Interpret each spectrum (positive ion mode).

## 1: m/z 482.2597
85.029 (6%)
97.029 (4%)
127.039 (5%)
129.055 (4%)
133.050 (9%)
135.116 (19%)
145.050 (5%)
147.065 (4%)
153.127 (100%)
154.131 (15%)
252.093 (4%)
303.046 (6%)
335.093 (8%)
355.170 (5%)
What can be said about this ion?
Ion C21H40NO11+, likely [M+NH4]+ of C21H36O11; structure open. Estimated probability 0.96. Eluted at 3.9 min.
Peaks: 153.127: C10H17O+; 145.050: C6H9O4+; 135.116: C10H15+; 133.050: C5H9O4+; 127.039: C6H7O3+; 97.029: C5H5O2+; 85.029: C4H5O2+

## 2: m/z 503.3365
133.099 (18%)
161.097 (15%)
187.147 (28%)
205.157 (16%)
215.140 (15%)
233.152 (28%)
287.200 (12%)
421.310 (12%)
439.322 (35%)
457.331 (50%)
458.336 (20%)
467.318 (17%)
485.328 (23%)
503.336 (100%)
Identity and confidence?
Composition C30H47O6+; not identified further. Likely class: Prenol lipids. Estimated probability 1.00. Eluted at 5.7 min.
Structure candidates for C30H46O6 [M+H]+, most likely first: CC1CCC2(C(=O)O)CCC3(C)C(=CC(=O)C4C5(C)CC(O)C(O)C(C)(C)C5CCC43C)C2C1(C)O: 10%; CC1(C)CCC2(C(=O)O)CCC3(C)C(=CC(=O)C4C5(C)CC(O)C(O)C(C)(C)C5CCC43C)C2C1O (in silico): 3%; not listed: 87%
Peaks: 503.336: C30H47O6+ precursor; 485.328: C30H45O5+ (H2O lost); 467.318: C30H43O4+ (2 H2O lost); 457.331: C29H45O4+ (CH2O2 lost); 439.322: C29H43O3+ (CH2O2 + H2O lost); 421.310: C29H41O2+ (CH6O4 lost); 287.200: C19H27O2+; 233.152: C15H21O2+; 205.157: C14H21O+; 187.147: C14H19+; 161.097: C11H13O+

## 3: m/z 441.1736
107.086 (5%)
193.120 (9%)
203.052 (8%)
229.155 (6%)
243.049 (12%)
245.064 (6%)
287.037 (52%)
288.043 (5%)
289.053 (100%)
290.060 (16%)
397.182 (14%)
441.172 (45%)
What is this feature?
Ion C19H30NaO10+, likely [M+Na]+ of C19H30O10; structure open. Estimated probability 0.97. Eluted at 3.9 min.
Peaks: 441.172: C19H30NaO10+ precursor; 397.182: C18H30NaO8+ (CO2 lost); 243.049: C10H11O7+; 229.155: C14H22NaO+; 203.052: C6H12NaO6+; 193.120: C10H18NaO2+; 107.086: C8H11+

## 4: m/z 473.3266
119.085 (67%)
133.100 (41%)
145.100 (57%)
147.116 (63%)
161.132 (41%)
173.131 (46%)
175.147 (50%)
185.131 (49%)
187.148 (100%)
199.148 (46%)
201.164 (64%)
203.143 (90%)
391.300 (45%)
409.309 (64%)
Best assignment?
Level 3: related to the [M+H]+ ion of ilexgeninA, CC1CCC2(C(=O)O)CCC3(C)C(=CCC4C5(C)CCC(O)C(C)(C(=O)O)C5CCC43C)C2C1(C)O, with -CH2O (-30.0106 Da). Ion C29H45O5+, neutral C29H44O5. Treat the relationship as a lead only. Eluted at 4.4 min.
Peaks: 409.309: C28H41O2+ (CH2O2 + H2O lost); 391.300: C28H39O+ (CH6O4 lost); 201.164: C15H21+; 199.148: C15H19+; 187.148: C14H19+; 185.131: C14H17+; 175.147: C13H19+; 173.131: C13H17+; 161.132: C12H17+; 147.116: C11H15+; 145.100: C11H13+; 133.100: C10H13+; 119.085: C9H11+

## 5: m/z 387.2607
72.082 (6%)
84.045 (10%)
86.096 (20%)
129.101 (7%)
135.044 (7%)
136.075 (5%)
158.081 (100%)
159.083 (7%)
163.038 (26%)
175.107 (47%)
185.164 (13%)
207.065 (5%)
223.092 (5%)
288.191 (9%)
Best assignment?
Ion C18H35N4O5+, likely [M+H]+ of C18H34N4O5; structure open. Estimated probability 0.97. Eluted at 3.3 min.
Structure candidates for C18H34N4O5 [M+H]+, most likely first: CCOC(=O)C(CCC(N)=O)NC(=O)C(CC(C)C)NC(=O)C(N)C(C)C (in silico): 14%; CCOC(=O)C(CCC(N)=O)NC(=O)C(NC(=O)C(N)C(C)C)C(C)CC (in silico): 7%; not listed: 79%
Peaks: 288.191: C13H26N3O4+ (C5H9NO lost); 185.164: C10H21N2O+; 175.107: C7H15N2O3+; 163.038: C9H7O3+; 158.081: C7H12NO3+; 136.075: C8H10NO+; 135.044: C8H7O2+; 129.101: C6H13N2O+; 86.096: C5H12N+; 84.045: C4H6NO+; 72.082: C4H10N+

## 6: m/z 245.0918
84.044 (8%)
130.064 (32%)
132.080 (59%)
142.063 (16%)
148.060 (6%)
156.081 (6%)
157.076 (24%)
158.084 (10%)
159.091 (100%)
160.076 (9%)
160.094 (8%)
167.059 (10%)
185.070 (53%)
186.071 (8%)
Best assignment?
Ion C13H13N2O3+, likely [M+H]+ of C13H12N2O3; structure open. Likely class: Indoles and derivatives. Estimated probability 0.70. Eluted at 3.6 min.
Structure candidates for C13H12N2O3 [M+H]+, most likely first: O=C(O)CC(=O)NC=Cc1c[nH]c2ccccc12 (in silico): 5%; 4-(1H-indol-3-yl)-2-oxopyrrolidine-3-carboxylic acid, O=C(O)C1C(=O)NCC1c1c[nH]c2ccccc12: 5%; not listed: 90%
Peaks: 185.070: C11H9N2O+ (C2H4O2 lost); 167.059: C11H7N2+ (C2H6O3 lost); 160.076: C10H10NO+ (C3H3NO2 lost); 159.091: C10H11N2+ (C3H2O3 lost); 157.076: C10H9N2+ (C3H4O3 lost); 156.081: C11H10N+ (C2H3NO3 lost); 132.080: C9H10N+; 130.064: C9H8N+; 84.044: C4H6NO+

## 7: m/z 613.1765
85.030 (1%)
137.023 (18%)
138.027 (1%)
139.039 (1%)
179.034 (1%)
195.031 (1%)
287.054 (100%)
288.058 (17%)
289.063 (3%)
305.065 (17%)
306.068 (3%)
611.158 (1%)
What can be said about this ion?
Composition C27H33O16+; not identified further. Estimated probability 1.00. Eluted at 3.1 min.
Peaks: 305.065: C15H13O7+; 287.054: C15H11O6+; 137.023: C7H5O3+

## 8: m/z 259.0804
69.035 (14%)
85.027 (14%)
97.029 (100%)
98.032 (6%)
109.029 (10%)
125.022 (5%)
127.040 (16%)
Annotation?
Composition C11H15O7+; not identified further. Estimated probability 1.00. Eluted at 4.5 min.
Peaks: 127.040: C6H7O3+; 125.022: C6H5O3+; 109.029: C6H5O2+; 97.029: C5H5O2+; 85.027: C4H5O2+

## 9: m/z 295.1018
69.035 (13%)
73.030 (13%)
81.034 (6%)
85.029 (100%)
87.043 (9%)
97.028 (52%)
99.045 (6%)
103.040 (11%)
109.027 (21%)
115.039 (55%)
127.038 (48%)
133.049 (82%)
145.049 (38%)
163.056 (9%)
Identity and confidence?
Composition C11H19O9+; not identified further. Estimated probability 1.00. Eluted at 4.5 min.
Peaks: 145.049: C6H9O4+; 133.049: C5H9O4+; 127.038: C6H7O3+; 115.039: C5H7O3+; 109.027: C6H5O2+; 103.040: C4H7O3+; 99.045: C5H7O2+; 97.028: C5H5O2+; 87.043: C4H7O2+; 85.029: C4H5O2+; 81.034: C5H5O+; 73.030: C3H5O2+; 69.035: C4H5O+

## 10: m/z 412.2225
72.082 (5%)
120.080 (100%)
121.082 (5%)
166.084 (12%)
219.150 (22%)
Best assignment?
Ion C23H30N3O4+, likely [M+H]+ of C23H29N3O4; structure open. Estimated probability 1.00. Eluted at 4.2 min.
Structure candidates for C23H29N3O4 [M+H]+, most likely first: Val-Phe-Phe, CC(C)C(N)C(=O)NC(Cc1ccccc1)C(=O)NC(Cc1ccccc1)C(=O)O: 22%; Phe-Val-Phe, CC(C)C(NC(=O)C(N)Cc1ccccc1)C(=O)NC(Cc1ccccc1)C(=O)O: 7%; not listed: 71%
Peaks: 219.150: C13H19N2O+; 120.080: C8H10N+

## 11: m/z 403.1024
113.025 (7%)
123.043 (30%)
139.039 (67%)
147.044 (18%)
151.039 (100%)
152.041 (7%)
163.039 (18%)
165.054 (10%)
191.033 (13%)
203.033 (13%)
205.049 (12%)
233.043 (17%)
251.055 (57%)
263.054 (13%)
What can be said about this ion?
Ion C20H19O9+, likely [M+H]+ of C20H18O9; structure open. Estimated probability 0.96. Eluted at 3.4 min.
Structure candidates for C20H18O9 [M+H]+, most likely first: O=C1COC(Cc2c(O)cc(O)c3c2OC(c2ccc(O)c(O)c2)C(O)C3)=C1O: 15%; O=C1COC(Cc2c(O)cc3c(c2O)CC(O)C(c2ccc(O)c(O)c2)O3)=C1O: 10%; not listed: 75%
Peaks: 263.054: C13H11O6+; 251.055: C12H11O6+; 233.043: C12H9O5+; 205.049: C11H9O4+; 203.033: C11H7O4+; 191.033: C10H7O4+; 165.054: C9H9O3+; 163.039: C9H7O3+; 151.039: C8H7O3+; 147.044: C9H7O2+; 139.039: C7H7O3+; 123.043: C7H7O2+

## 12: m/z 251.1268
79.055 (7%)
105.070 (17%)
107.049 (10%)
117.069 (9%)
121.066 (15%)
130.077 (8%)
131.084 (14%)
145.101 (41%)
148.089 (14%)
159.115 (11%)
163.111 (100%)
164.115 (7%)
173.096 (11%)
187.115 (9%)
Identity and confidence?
Ion C14H19O4+, likely [M+H]+ of C14H18O4; structure open. Estimated probability 0.74. Eluted at 4.1 min.
Peaks: 173.096: C12H13O+ (C2H6O3 lost); 163.111: C11H15O+ (C3H4O3 lost); 159.115: C12H15+ (C2H4O4 lost); 145.101: C11H13+; 131.084: C10H11+; 121.066: C8H9O+; 117.069: C9H9+; 107.049: C7H7O+; 105.070: C8H9+; 79.055: C6H7+

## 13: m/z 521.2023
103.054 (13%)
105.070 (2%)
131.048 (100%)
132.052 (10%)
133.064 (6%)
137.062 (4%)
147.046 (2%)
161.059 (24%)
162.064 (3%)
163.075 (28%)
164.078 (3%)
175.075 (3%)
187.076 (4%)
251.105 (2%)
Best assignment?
Composition C26H33O11+; not identified further. Estimated probability 1.00. Eluted at 3.3 min.
Peaks: 163.075: C10H11O2+; 161.059: C10H9O2+; 133.064: C9H9O+; 131.048: C9H7O+; 103.054: C8H7+

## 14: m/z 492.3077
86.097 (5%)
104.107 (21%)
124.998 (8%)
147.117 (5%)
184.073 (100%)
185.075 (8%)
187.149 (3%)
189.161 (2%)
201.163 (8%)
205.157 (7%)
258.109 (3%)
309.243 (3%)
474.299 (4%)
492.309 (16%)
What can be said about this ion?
[M+H]+ of LPC 16:2, C24H46NO7P (rule-based lipid annotation). Eluted at 6.3 min.
Peaks: 492.309: C24H47NO7P+ precursor; 205.157: C14H21O+; 201.163: C15H21+; 184.073: C5H15NO4P+; 147.117: C11H15+; 104.107: C5H14NO+; 86.097: C5H12N+

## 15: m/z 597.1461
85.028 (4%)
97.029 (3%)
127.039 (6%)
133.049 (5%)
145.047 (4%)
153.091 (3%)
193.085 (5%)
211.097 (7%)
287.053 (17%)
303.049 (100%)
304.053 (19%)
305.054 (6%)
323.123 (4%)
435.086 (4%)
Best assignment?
Composition C26H29O16+; not identified further. Likely class: Flavonoids. Estimated probability 0.99. Eluted at 3.7 min.
Structure candidates, most likely first: Delphinidin-3-O-sambubioside, OCC1OC(Oc2cc3c(O)cc(O)cc3[o+]c2-c2cc(O)c(O)c(O)c2)C(OC2OCC(O)C(O)C2O)C(O)C1O as [M]+: 20%; Quercetin 3-sambubioside, O=c1c(OC2OC(CO)C(O)C(O)C2OC2OCC(O)C(O)C2O)c(-c2ccc(O)c(O)c2)oc2cc(O)cc(O)c12 as [M+H]+: 4%; not listed: 76%
Peaks: 303.049: C15H11O7+; 287.053: C15H11O6+; 211.097: C11H15O4+; 193.085: C11H13O3+; 133.049: C5H9O4+; 127.039: C6H7O3+

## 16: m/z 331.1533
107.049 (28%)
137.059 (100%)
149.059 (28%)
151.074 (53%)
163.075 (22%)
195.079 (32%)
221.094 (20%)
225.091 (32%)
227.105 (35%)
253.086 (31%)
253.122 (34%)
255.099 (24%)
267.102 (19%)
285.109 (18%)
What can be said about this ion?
Composition C19H23O5+; not identified further. Estimated probability 1.00. Eluted at 3.8 min.
Peaks: 267.102: C17H15O3+ (C2H8O2 lost); 255.099: C16H15O3+ (C3H8O2 lost); 253.122: C17H17O2+ (C2H6O3 lost); 253.086: C16H13O3+ (C3H10O2 lost); 227.105: C15H15O2+; 225.091: C15H13O2+; 221.094: C16H13O+; 195.079: C14H11O+; 163.075: C10H11O2+; 151.074: C9H11O2+; 149.059: C9H9O2+; 137.059: C8H9O2+; 107.049: C7H7O+

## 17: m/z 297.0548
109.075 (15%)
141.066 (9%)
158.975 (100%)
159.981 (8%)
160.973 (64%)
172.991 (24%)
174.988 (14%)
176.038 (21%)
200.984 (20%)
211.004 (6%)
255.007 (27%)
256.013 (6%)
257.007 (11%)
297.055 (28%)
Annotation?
[M+H]+ of C14H14Cl2N2O: imazalil, C=CCOC(Cn1ccnc1)c1ccc(Cl)cc1Cl. Likely class: Benzene and substituted derivatives. Estimated probability 0.99. Eluted at 4.9 min.
Structure candidates for C14H14Cl2N2O [M+H]+, most likely first: imazalil, C=CCOC(Cn1ccnc1)c1ccc(Cl)cc1Cl: 99%; not listed: 1%
Peaks: 297.055: C14H15Cl2N2O+ precursor; 255.007: C11H9Cl2N2O+ (C3H6 lost); 172.991: C8H7Cl2+; 158.975: C7H5Cl2+; 109.075: C6H9N2+

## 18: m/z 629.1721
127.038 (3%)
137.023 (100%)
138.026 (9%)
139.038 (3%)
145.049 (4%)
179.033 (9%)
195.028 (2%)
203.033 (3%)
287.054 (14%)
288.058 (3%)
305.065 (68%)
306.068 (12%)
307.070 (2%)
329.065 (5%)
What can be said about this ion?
Composition C27H33O17+; not identified further. Likely class: Flavonoids. Estimated probability 1.00. Eluted at 3.0 min.
Peaks: 329.065: C17H13O7+; 305.065: C15H13O7+; 287.054: C15H11O6+; 179.033: C9H7O4+; 145.049: C6H9O4+; 137.023: C7H5O3+

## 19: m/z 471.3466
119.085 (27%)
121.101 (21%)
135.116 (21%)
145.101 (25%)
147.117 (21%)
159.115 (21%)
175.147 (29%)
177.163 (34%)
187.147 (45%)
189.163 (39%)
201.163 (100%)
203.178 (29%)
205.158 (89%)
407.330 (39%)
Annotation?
Composition C30H47O4+; not identified further. Likely class: Prenol lipids. Estimated probability 1.00. Eluted at 6.3 min.
Structure candidates, most likely first: euscaphic acid, CC1CCC2(C(=O)O)CCC3(C)C(=CCC4C5(C)CC(O)C(O)C(C)(C)C5CCC43C)C2C1(C)O as [M+H-H2O]+: 30%; Goreishic acid I, CC1=C2C3=CCC4C5(C)CC(O)C(O)C(C)(C)C5CCC4(C)C3(C)CCC2(C(=O)O)CCC1C as [M+H]+: 4%; 3-Oxopomolic acid, CC1CCC2(C(=O)O)CCC3(C)C(=CCC4C5(C)CCC(=O)C(C)(C)C5CCC43C)C2C1(C)O as [M+H]+: 3%; not listed: 63%
Peaks: 407.330: C29H43O+ (CH2O2 + H2O lost); 205.158: C14H21O+; 203.178: C15H23+; 201.163: C15H21+; 189.163: C14H21+; 187.147: C14H19+; 177.163: C13H21+; 175.147: C13H19+; 159.115: C12H15+; 147.117: C11H15+; 145.101: C11H13+; 135.116: C10H15+; 121.101: C9H13+; 119.085: C9H11+

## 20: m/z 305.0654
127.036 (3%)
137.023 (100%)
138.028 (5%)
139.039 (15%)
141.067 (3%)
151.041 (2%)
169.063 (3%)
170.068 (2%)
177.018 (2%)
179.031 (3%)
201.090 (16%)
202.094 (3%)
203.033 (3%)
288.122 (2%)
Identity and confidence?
Composition C15H13O7+; not identified further. Estimated probability 1.00. Co-elutes with scan 18, which gives this ion as a fragment: possibly formed in the source. Eluted at 3.1 min.
Peaks: 139.039: C7H7O3+; 137.023: C7H5O3+

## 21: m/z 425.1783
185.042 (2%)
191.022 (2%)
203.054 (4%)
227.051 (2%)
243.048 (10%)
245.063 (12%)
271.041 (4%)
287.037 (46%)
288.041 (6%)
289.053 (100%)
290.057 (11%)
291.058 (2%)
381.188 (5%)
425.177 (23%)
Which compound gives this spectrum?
Ion C19H30NaO9+, likely [M+Na]+ of C19H30O9; structure open. Estimated probability 0.96. Eluted at 5.0 min.
Structure candidates for C19H30O9 [M+Na]+, most likely first: C=CC(C)(CCC=C(C)C)OC1OC(COC(=O)CC(=O)O)C(O)C(O)C1O: 49%; CC(C)=CCCC(C)=CCOC1OC(COC(=O)CC(=O)O)C(O)C(O)C1O: 18%; not listed: 33%
Peaks: 425.177: C19H30NaO9+ precursor; 381.188: C18H30NaO7+ (CO2 lost); 271.041: C9H12NaO8+

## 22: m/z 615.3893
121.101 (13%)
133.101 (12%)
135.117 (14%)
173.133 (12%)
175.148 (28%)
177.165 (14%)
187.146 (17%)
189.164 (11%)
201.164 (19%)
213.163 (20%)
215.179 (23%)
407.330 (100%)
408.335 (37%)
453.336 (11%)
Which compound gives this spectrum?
Composition C36H55O8+; not identified further. Likely class: Prenol lipids. Estimated probability 0.96. Eluted at 4.9 min.
Peaks: 453.336: C30H45O3+; 407.330: C29H43O+; 215.179: C16H23+; 213.163: C16H21+; 201.164: C15H21+; 189.164: C14H21+; 187.146: C14H19+; 177.165: C13H21+; 175.148: C13H19+; 173.133: C13H17+; 135.117: C10H15+; 133.101: C10H13+; 121.101: C9H13+

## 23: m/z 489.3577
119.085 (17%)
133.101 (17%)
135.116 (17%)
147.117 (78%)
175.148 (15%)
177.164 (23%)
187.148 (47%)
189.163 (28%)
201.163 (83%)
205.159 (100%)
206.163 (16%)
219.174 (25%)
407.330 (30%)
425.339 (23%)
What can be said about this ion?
Neutral formula C30H48O5 ([M+H]+); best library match euscaphic acid, SMILES CC1CCC2(C(=O)O)CCC3(C)C(=CCC4C5(C)CC(O)C(O)C(C)(C)C5CCC43C)C2C1(C)O. Belongs to Prenol lipids. Eluted at 5.0 min.
Peaks: 425.339: C29H45O2+ (CH2O2 + H2O lost); 407.330: C29H43O+ (CH6O4 lost); 219.174: C15H23O+; 205.159: C14H21O+; 201.163: C15H21+; 189.163: C14H21+; 187.148: C14H19+; 177.164: C13H21+; 175.148: C13H19+; 147.117: C11H15+; 135.116: C10H15+; 133.101: C10H13+; 119.085: C9H11+

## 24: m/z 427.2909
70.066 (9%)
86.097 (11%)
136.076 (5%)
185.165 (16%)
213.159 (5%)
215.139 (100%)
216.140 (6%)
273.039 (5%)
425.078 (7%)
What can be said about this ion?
Ion C21H39N4O5+, likely [M+H]+ of C21H38N4O5; structure open. Likely class: Polypeptides. Estimated probability 0.96. Eluted at 3.4 min.
Structure candidates for C21H38N4O5 [M+H]+, most likely first: CC(C)CC(NC(=O)C(N)C(C)C)C(=O)N1CCCC1C(=O)NC(C(=O)O)C(C)C: 15%; CCC(C)C(NC(=O)C(N)C(C)C)C(=O)N1CCCC1C(=O)NC(C(=O)O)C(C)C (in silico): 7%; not listed: 78%
Peaks: 215.139: C10H19N2O3+; 213.159: C11H21N2O2+; 185.165: C10H21N2O+; 136.076: C8H10NO+; 86.097: C5H12N+; 70.066: C4H8N+

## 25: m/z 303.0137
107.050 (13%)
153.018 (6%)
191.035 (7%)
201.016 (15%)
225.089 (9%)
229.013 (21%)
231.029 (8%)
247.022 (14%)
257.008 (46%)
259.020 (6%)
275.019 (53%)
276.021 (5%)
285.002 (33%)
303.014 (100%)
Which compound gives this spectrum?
Level 3: C14H6O8 | [M+H]+ | Ellagic acid or isomer | O=c1oc2c(O)c(O)cc3c(=O)oc4c(O)c(O)cc1c4c23. Class: Phenylpropanoids and polyketides > Tannins. Eluted at 3.7 min.
Peaks: 303.014: C14H7O8+ precursor; 275.019: C13H7O7+ (CO lost); 247.022: C12H7O6+ (C2O2 lost); 231.029: C12H7O5+ (C2O3 lost)

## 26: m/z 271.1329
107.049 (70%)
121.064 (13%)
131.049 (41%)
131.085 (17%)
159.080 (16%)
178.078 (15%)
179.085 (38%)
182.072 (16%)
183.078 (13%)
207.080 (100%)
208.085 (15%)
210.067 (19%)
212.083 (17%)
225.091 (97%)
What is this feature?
Composition C17H19O3+; not identified further. Estimated probability 1.00. Eluted at 4.4 min.
Peaks: 225.091: C15H13O2+ (C2H6O lost); 207.080: C15H11O+ (C2H8O2 lost); 179.085: C14H11+ (C3H8O3 lost); 159.080: C11H11O+; 131.085: C10H11+; 131.049: C9H7O+; 121.064: C8H9O+; 107.049: C7H7O+

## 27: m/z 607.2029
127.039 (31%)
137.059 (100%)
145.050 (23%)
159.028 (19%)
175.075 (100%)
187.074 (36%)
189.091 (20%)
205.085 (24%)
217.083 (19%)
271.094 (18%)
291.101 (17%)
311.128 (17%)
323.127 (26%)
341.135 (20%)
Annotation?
Ion C29H35O14+, likely [M+H]+ of C29H34O14; structure open. Likely class: Lignan glycosides. Estimated probability 0.91. Eluted at 4.2 min.
Structure candidates for C29H34O14 [M+H]+, most likely first: COc1cc(C2OCC3C(c4ccc(OC5OC(COC(=O)CC(=O)O)C(O)C(O)C5O)c(OC)c4)OCC23)ccc1O (in silico): 15%; not listed: 85%
Peaks: 341.135: C20H21O5+; 323.127: C20H19O4+; 311.128: C19H19O4+; 291.101: C19H15O3+; 271.094: C16H15O4+; 205.085: C12H13O3+; 189.091: C12H13O2+; 187.074: C12H11O2+; 175.075: C11H11O2+; 159.028: C6H7O5+; 145.050: C6H9O4+; 137.059: C8H9O2+; 127.039: C6H7O3+

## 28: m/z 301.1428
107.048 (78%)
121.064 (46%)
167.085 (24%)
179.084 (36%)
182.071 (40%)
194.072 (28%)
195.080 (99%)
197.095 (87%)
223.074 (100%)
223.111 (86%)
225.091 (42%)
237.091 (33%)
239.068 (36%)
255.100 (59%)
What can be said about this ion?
Composition C18H21O4+; not identified further. Estimated probability 0.99. Eluted at 4.3 min.
Peaks: 255.100: C16H15O3+ (C2H6O lost); 239.068: C15H11O3+ (C3H10O lost); 237.091: C16H13O2+ (C2H8O2 lost); 225.091: C15H13O2+ (C3H8O2 lost); 223.111: C16H15O+ (C2H6O3 lost); 223.074: C15H11O2+ (C3H10O2 lost); 197.095: C14H13O+; 195.080: C14H11O+; 179.084: C14H11+; 167.085: C13H11+; 121.064: C8H9O+; 107.048: C7H7O+

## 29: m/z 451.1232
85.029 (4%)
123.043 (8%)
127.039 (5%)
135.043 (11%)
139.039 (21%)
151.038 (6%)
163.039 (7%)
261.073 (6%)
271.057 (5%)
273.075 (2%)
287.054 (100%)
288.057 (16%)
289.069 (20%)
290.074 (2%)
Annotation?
Ion C21H23O11+, likely [M+H]+ of C21H22O11; structure open. Likely class: Flavonoids. Estimated probability 0.78. Eluted at 3.2 min.
Structure candidates for C21H22O11 [M+H]+, most likely first: Astilbin, CC1OC(OC2C(=O)c3c(O)cc(O)cc3OC2c2ccc(O)c(O)c2)C(O)C(O)C1O: 20%; OCC1OC(OC2=Cc3c(O)cc(O)cc3OC2c2ccc(O)c(O)c2)C(O)C(O)C1O: 4%; not listed: 76%
Peaks: 289.069: C15H13O6+; 287.054: C15H11O6+; 271.057: C15H11O5+; 261.073: C14H13O5+; 163.039: C9H7O3+; 151.038: C8H7O3+; 139.039: C7H7O3+; 135.043: C8H7O2+; 127.039: C6H7O3+; 123.043: C7H7O2+

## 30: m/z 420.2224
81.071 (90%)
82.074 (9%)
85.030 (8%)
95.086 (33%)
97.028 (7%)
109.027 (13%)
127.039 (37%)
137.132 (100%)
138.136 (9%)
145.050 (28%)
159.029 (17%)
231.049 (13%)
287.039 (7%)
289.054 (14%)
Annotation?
Ion C19H34NO9+, likely [M+NH4]+ of C19H30O9; structure open. Estimated probability 0.95. Eluted at 5.0 min.
Structure candidates for C19H30O9 [M+NH4]+, most likely first: C=CC(C)(CCC=C(C)C)OC1OC(COC(=O)CC(=O)O)C(O)C(O)C1O: 44%; CC(C)=CCCC(C)=CCOC1OC(COC(=O)CC(=O)O)C(O)C(O)C1O: 33%; not listed: 23%
Peaks: 231.049: C9H11O7+; 159.029: C6H7O5+; 145.050: C6H9O4+; 137.132: C10H17+; 127.039: C6H7O3+; 109.027: C6H5O2+; 97.028: C5H5O2+; 95.086: C7H11+; 81.071: C6H9+

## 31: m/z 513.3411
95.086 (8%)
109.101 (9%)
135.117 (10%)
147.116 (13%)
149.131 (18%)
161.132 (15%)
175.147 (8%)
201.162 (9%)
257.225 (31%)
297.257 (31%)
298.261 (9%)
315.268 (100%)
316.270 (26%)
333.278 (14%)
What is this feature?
Ion C28H49O8+, likely [M+H]+ of C28H48O8; structure open. Estimated probability 0.95. Eluted at 4.7 min.
Structure candidates for C28H48O8 [M+H]+, most likely first: CC1(COC2OC(CO)C(O)C(O)C2O)C(O)CCC2(C)C1CCC1(C)C2CCC2C(O)CCC21C: 36%; not listed: 64%
Peaks: 333.278: C22H37O2+; 315.268: C22H35O+; 257.225: C19H29+; 201.162: C15H21+; 175.147: C13H19+; 161.132: C12H17+; 149.131: C11H17+; 147.116: C11H15+; 135.117: C10H15+; 109.101: C8H13+; 95.086: C7H11+

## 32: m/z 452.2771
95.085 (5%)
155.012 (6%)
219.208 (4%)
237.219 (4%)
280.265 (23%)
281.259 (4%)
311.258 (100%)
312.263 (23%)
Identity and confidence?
[M+H]+ of LPE 16:1, C21H42NO7P (rule-based lipid annotation). Eluted at 6.6 min.
Peaks: 311.258: C19H35O3+; 280.265: C18H34NO+; 237.219: C16H29O+; 95.085: C7H11+

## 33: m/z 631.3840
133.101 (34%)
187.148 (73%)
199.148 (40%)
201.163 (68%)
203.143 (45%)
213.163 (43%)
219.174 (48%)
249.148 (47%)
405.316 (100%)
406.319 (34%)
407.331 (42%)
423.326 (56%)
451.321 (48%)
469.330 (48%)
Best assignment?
Composition C36H55O9+; not identified further. Estimated probability 0.97. Eluted at 4.4 min.
Peaks: 469.330: C30H45O4+; 451.321: C30H43O3+; 423.326: C29H43O2+; 407.331: C29H43O+; 405.316: C29H41O+; 249.148: C15H21O3+; 219.174: C15H23O+; 213.163: C16H21+; 203.143: C14H19O+; 201.163: C15H21+; 199.148: C15H19+; 187.148: C14H19+; 133.101: C10H13+

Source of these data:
Source given for the study: food metagenome
Instrument: maXis
Food category: food_source_plant
Setting: solid material, frozen
Material: Raspberries_red_raw
Method: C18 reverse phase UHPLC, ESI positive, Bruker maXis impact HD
Extract: ethanol-water (19:1)
Study: GFOP - Food - Beverage - Data set 1
Keywords: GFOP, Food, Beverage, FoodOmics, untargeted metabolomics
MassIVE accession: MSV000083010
